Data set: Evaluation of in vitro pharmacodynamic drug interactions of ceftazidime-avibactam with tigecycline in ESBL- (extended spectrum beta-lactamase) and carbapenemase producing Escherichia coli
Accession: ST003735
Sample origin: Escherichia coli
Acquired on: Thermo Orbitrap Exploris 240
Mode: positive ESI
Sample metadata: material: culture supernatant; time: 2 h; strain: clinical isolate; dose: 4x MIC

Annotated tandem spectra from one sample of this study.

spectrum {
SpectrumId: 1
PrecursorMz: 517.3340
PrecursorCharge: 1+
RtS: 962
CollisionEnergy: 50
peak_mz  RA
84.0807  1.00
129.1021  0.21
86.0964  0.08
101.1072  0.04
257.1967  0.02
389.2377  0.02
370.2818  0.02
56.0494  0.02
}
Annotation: Composition C23H45N6O7+; not identified further.
Peak assignments: 84.0807 = C5H10N+; 86.0964 = C5H12N+; 101.1072 = C5H13N2+; 129.1021 = C6H13N2O+

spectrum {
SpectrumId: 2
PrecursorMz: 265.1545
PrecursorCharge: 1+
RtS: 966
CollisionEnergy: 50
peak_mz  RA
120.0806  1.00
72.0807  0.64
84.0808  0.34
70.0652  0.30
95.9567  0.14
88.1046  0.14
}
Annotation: C14H21N2O3+; most likely C14H20N2O3 as [M+H]+. No structure assigned.
Peak assignments: 70.0652 = C4H8N+ (C10H13NO3 lost); 72.0807 = C4H10N+ (C10H11NO3 lost); 84.0808 = C5H10N+ (C9H11NO3 lost); 120.0806 = C8H10N+ (C6H11NO3 lost)

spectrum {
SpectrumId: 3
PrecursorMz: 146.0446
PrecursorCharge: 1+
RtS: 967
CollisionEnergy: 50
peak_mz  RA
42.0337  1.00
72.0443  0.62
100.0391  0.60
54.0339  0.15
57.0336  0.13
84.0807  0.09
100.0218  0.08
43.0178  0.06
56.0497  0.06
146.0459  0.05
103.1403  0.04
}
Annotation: Composition C5H8NO4+; not identified further. Class: Carboxylic acids and derivatives.
Peak assignments: 42.0337 = C2H4N+ (C3H4O4 lost); 43.0178 = C2H3O+ (C3H5NO3 lost); 54.0339 = C3H4N+ (C2H4O4 lost); 56.0497 = C3H6N+ (C2H2O4 lost); 57.0336 = C3H5O+ (C2H3NO3 lost); 72.0443 = C3H6NO+ (C2H2O3 lost); 100.0391 = C4H6NO2+ (CH2O2 lost); 146.0459 = precursor

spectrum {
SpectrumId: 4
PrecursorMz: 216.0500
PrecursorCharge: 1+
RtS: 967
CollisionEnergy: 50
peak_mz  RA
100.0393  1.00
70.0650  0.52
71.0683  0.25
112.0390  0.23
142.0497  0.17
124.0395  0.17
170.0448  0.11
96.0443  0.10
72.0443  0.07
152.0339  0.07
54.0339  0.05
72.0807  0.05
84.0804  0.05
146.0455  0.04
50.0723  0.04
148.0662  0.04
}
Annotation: Composition C8H10NO6+; not identified further. Class: Carboxylic acids and derivatives.
Chance of each structure for C8H9NO6 [M+H]+: 2-(2,5-dihydroxypyrrol-1-yl)butanedioic acid, O=C(O)CC(C(=O)O)n1c(O)ccc1O: 0.45; other: 0.55
Peak assignments: 54.0339 = C3H4N+ (C5H6O6 lost); 70.0650 = C4H8N+ (C4H2O6 lost); 72.0443 = C3H6NO+ (C5H4O5 lost); 84.0804 = C5H10N+ (C3O6 lost); 96.0443 = C5H6NO+ (C3H4O5 lost); 100.0393 = C4H6NO2+ (C4H4O4 lost); 112.0390 = C5H6NO2+ (C3H4O4 lost); 124.0395 = C6H6NO2+ (C2H4O4 lost); 142.0497 = C6H8NO3+ (C2H2O3 lost); 152.0339 = C7H6NO3+ (CH2O2 + H2O lost); 170.0448 = C7H8NO4+ (CH2O2 lost)

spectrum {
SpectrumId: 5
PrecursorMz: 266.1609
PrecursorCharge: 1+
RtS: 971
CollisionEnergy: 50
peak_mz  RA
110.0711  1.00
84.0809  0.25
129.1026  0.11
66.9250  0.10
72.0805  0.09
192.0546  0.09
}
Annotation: Composition C12H20N5O2+; not identified further. Another ion of the same compound would help confirm this.
Peak assignments: 72.0805 = C4H10N+ (C8H10N4O2 lost); 84.0809 = C5H10N+ (C7H10N4O2 lost); 110.0711 = C5H8N3+ (C7H12N2O2 lost); 129.1026 = C6H13N2O+ (C6H7N3O lost)
